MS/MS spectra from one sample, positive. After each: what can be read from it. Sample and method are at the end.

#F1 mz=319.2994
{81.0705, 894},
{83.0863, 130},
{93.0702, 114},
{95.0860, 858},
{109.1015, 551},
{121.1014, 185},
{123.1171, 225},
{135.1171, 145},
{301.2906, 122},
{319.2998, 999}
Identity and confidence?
Ion formula C22H39O+; adduct and structure open. Likely class: Fatty Acyls. Elutes at 12.8 min.
Peaks: 319.2998 C22H39O+ (precursor); 301.2906 C22H37+; 135.1171 C10H15+; 123.1171 C9H15+; 121.1014 C9H13+; 109.1015 C8H13+; 95.0860 C7H11+; 93.0702 C7H9+; 83.0863 C6H11+; 81.0705 C6H9+

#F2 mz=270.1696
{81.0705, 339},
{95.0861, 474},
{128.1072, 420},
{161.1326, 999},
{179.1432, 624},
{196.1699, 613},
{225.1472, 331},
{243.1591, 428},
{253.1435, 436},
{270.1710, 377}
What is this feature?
Ion formula C14H24NO4+; adduct and structure open. Elutes at 12.8 min.
Peaks: 270.1710 C14H24NO4+ (precursor); 253.1435 C14H21O4+; 243.1591 C13H23O4+; 196.1699 C12H22NO+; 179.1432 C12H19O+; 161.1326 C12H17+; 95.0861 C7H11+; 81.0705 C6H9+

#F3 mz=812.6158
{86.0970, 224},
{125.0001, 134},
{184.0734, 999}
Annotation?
phosphatidylcholine; PC 38:3; C46H86NO8P; [M+H]+. Sum composition; the individual chains are not resolved. Elutes at 12.9 min.
Peaks: 184.0734 C5H15NO4P+; 125.0001 C2H6O4P+; 86.0970 C5H12N+

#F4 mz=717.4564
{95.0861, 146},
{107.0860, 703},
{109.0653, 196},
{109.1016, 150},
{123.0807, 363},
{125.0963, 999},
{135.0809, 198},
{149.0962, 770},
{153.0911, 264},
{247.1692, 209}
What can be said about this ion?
Ion formula C41H65O10+; adduct and structure open. Elutes at 13.0 min.
Peaks: 247.1692 C16H23O2+; 153.0911 C9H13O2+; 149.0962 C10H13O+; 135.0809 C9H11O+; 125.0963 C8H13O+; 123.0807 C8H11O+; 109.1016 C8H13+; 109.0653 C7H9O+; 107.0860 C8H11+; 95.0861 C7H11+

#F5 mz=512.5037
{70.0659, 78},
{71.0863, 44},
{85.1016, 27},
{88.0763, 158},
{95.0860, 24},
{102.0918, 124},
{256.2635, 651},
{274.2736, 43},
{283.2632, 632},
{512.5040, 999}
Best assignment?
Ion formula C32H66NO3+; adduct and structure open. Elutes at 13.1 min.
Peaks: 512.5040 C32H66NO3+ (precursor); 283.2632 C18H35O2+; 256.2635 C16H34NO+; 102.0918 C5H12NO+; 88.0763 C4H10NO+; 85.1016 C6H13+; 71.0863 C5H11+; 70.0659 C4H8N+

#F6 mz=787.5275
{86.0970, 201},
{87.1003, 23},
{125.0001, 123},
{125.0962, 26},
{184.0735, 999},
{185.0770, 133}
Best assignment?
Unknown. Elutes at 13.1 min.

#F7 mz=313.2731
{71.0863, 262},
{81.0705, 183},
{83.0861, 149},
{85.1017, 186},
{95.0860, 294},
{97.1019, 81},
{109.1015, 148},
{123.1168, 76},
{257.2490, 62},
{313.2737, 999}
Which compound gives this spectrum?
Ion formula C19H37O3+; adduct and structure open. Likely class: Glycerolipids. Elutes at 13.3 min.
Peaks: 313.2737 C19H37O3+ (precursor); 257.2490 C16H33O2+; 123.1168 C9H15+; 109.1015 C8H13+; 97.1019 C7H13+; 95.0860 C7H11+; 85.1017 C6H13+; 83.0861 C6H11+; 81.0705 C6H9+; 71.0863 C5H11+

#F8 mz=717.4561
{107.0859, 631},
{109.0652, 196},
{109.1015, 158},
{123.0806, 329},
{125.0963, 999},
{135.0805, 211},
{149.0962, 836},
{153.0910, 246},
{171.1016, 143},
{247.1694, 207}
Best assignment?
Ion formula C41H65O10+; adduct and structure open. Elutes at 13.4 min.
Peaks: 247.1694 C16H23O2+; 171.1016 C9H15O3+; 153.0910 C9H13O2+; 149.0962 C10H13O+; 135.0805 C9H11O+; 125.0963 C8H13O+; 123.0806 C8H11O+; 109.1015 C8H13+; 109.0652 C7H9O+; 107.0859 C8H11+

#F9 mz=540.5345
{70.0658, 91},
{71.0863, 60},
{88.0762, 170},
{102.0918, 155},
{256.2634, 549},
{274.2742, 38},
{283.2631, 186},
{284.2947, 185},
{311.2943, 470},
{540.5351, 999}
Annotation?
Ion formula C34H70NO3+; adduct and structure open. Elutes at 13.6 min.
Peaks: 540.5351 C34H70NO3+ (precursor); 311.2943 C20H39O2+; 284.2947 C18H38NO+; 283.2631 C18H35O2+; 274.2742 C16H36NO2+; 256.2634 C16H34NO+; 102.0918 C5H12NO+; 88.0762 C4H10NO+; 71.0863 C5H11+; 70.0658 C4H8N+

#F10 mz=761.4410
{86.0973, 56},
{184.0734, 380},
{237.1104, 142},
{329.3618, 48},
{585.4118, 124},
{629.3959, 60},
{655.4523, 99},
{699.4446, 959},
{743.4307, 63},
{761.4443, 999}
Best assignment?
Unassigned. Elutes at 13.6 min.

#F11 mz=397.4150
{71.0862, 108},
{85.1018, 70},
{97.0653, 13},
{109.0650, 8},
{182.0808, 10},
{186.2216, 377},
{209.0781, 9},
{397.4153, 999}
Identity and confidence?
Ion C25H53N2O+, likely [M+H]+ of C25H52N2O; structure open. Elutes at 13.6 min.
Peaks: 397.4153 C25H53N2O+ (precursor); 186.2216 C12H28N+; 85.1018 C6H13+; 71.0862 C5H11+
Chance of each structure for C25H52N2O [M+H]+: 1,3-didodecylurea, CCCCCCCCCCCCNC(=O)NCCCCCCCCCCCC: 49%; something else: 51%

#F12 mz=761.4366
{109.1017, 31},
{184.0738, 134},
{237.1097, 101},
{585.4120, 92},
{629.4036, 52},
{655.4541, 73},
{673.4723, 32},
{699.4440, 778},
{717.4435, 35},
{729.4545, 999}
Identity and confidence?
No annotation. Elutes at 14.0 min.

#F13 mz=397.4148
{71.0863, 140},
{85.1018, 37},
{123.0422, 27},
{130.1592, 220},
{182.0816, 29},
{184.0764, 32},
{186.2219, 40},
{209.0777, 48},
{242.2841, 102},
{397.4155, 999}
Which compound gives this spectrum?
Ion C25H53N2O+, likely [M+H]+ of C25H52N2O; structure open. Likely class: Organic carbonic acids and derivatives. Elutes at 14.1 min.
Peaks: 397.4155 C25H53N2O+ (precursor); 242.2841 C16H36N+; 186.2219 C12H28N+; 130.1592 C8H20N+; 85.1018 C6H13+; 71.0863 C5H11+
Chance of each structure for C25H52N2O [M+H]+: CCCCCCCCCCCCCCCCNC(=O)NCCCCCCCC (in silico): 21%; 1,1,3-tris(2-ethylhexyl)urea, CCCCC(CC)CNC(=O)N(CC(CC)CCCC)CC(CC)CCCC: 4%; something else: 75%

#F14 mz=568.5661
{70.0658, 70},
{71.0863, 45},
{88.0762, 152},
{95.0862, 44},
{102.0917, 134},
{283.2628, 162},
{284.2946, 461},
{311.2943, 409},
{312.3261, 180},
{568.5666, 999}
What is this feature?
Ion formula C36H74NO3+; adduct and structure open. Likely class: Fatty Acyls. Elutes at 14.1 min.
Peaks: 568.5666 C36H74NO3+ (precursor); 312.3261 C20H42NO+; 311.2943 C20H39O2+; 284.2946 C18H38NO+; 95.0862 C7H11+; 71.0863 C5H11+

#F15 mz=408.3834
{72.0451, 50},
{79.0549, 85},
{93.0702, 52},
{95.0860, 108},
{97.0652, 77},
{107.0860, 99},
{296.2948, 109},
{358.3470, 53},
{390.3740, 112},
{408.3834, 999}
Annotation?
The ion is best explained as C26H50NO2+. Elutes at 14.2 min.
Peaks: 408.3834 C26H50NO2+ (precursor); 390.3740 C26H48NO+; 358.3470 C25H44N+; 296.2948 C19H38NO+; 107.0860 C8H11+; 97.0652 C6H9O+; 95.0860 C7H11+; 93.0702 C7H9+; 79.0549 C6H7+; 72.0451 C3H6NO+

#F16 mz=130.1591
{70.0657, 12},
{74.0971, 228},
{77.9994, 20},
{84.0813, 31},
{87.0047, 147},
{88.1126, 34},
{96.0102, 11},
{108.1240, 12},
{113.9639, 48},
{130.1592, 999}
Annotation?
Ion formula C8H20N+; adduct and structure open. Likely class: Organonitrogen compounds. Elutes at 14.5 min.
Peaks: 130.1592 C8H20N+ (precursor); 88.1126 C5H14N+; 74.0971 C4H12N+

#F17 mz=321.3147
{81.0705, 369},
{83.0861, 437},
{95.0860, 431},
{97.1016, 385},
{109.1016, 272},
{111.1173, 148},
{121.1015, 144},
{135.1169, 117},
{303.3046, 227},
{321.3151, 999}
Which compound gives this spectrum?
Ion formula C22H41O+; adduct and structure open. Likely class: Fatty Acyls. Possibly formed in the source. Elutes at 14.8 min.
Peaks: 321.3151 C22H41O+ (precursor); 303.3046 C22H39+; 135.1169 C10H15+; 121.1015 C9H13+; 111.1173 C8H15+; 109.1016 C8H13+; 97.1016 C7H13+; 95.0860 C7H11+; 83.0861 C6H11+; 81.0705 C6H9+

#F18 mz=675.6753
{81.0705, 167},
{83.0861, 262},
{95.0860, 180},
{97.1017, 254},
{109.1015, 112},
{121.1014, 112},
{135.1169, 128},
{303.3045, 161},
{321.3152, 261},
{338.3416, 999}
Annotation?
Ion formula C44H87N2O2+; adduct and structure open. Likely class: Fatty Acyls. Elutes at 14.8 min.
Peaks: 338.3416 C22H44NO+; 321.3152 C22H41O+; 303.3045 C22H39+; 135.1169 C10H15+; 121.1014 C9H13+; 109.1015 C8H13+; 97.1017 C7H13+; 95.0860 C7H11+; 83.0861 C6H11+; 81.0705 C6H9+

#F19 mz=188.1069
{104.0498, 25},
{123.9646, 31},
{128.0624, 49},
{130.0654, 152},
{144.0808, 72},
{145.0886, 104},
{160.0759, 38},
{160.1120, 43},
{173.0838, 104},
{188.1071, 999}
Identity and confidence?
Ion formula probably C12H14NO+. Elutes at 14.9 min.
Peaks: 188.1071 C12H14NO+ (precursor); 173.0838 C11H11NO+•; 160.1120 C11H14N+; 160.0759 C10H10NO+; 145.0886 C10H11N+•; 144.0808 C10H10N+; 130.0654 C9H8N+; 128.0624 C10H8+•; 104.0498 C7H6N+

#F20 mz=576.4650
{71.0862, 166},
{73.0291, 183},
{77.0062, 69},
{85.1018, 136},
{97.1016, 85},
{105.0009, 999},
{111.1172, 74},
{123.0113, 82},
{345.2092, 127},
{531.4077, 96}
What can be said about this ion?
Ion formula C32H66NO5S+; adduct and structure open. Likely class: Carboxylic acids and derivatives. Elutes at 15.2 min.
Peaks: 531.4077 C30H59O5S+; 123.0113 C3H7O3S+; 111.1172 C8H15+; 105.0009 C3H5O2S+; 97.1016 C7H13+; 85.1018 C6H13+; 77.0062 C2H5OS+; 73.0291 C3H5O2+; 71.0862 C5H11+

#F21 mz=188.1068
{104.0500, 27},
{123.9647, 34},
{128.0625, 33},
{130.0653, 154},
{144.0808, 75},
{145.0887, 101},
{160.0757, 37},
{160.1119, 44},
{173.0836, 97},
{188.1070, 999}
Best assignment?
Ion formula C12H14NO+; adduct and structure open. Elutes at 15.3 min.
Peaks: 188.1070 C12H14NO+ (precursor); 173.0836 C11H11NO+•; 160.1119 C11H14N+; 160.0757 C10H10NO+; 145.0887 C10H11N+•; 144.0808 C10H10N+; 130.0653 C9H8N+; 128.0625 C10H8+•; 104.0500 C7H6N+

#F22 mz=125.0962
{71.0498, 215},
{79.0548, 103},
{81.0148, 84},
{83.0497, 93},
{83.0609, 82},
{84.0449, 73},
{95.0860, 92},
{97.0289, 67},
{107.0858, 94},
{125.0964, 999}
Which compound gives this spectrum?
Ion formula C8H13O+; adduct and structure open. Elutes at 15.6 min.
Peaks: 125.0964 C8H13O+ (precursor); 107.0858 C8H11+; 95.0860 C7H11+; 83.0497 C5H7O+; 79.0548 C6H7+; 71.0498 C4H7O+

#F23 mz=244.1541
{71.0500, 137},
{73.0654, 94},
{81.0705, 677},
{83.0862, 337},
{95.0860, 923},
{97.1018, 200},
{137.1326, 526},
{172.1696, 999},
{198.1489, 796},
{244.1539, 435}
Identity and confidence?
Ion formula C12H22NO4+; adduct and structure open. Likely class: Carboxylic acids and derivatives. Elutes at 15.6 min.
Peaks: 244.1539 C12H22NO4+ (precursor); 198.1489 C11H20NO2+; 172.1696 C10H22NO+; 137.1326 C10H17+; 97.1018 C7H13+; 95.0860 C7H11+; 83.0862 C6H11+; 81.0705 C6H9+; 73.0654 C4H9O+; 71.0500 C4H7O+

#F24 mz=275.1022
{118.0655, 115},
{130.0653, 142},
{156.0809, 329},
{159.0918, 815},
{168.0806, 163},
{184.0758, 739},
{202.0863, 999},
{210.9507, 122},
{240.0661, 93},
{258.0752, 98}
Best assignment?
Level 4: C14H14N2O4 | [M+H]+. Elutes at 15.7 min.
Peaks: 240.0661 C14H10NO3+; 202.0863 C12H12NO2+; 184.0758 C12H10NO+; 168.0806 C12H10N+; 159.0918 C10H11N2+; 156.0809 C11H10N+; 130.0653 C9H8N+; 118.0655 C8H8N+

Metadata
Mass spectrometer: Q Exactive
Run type: blank
Data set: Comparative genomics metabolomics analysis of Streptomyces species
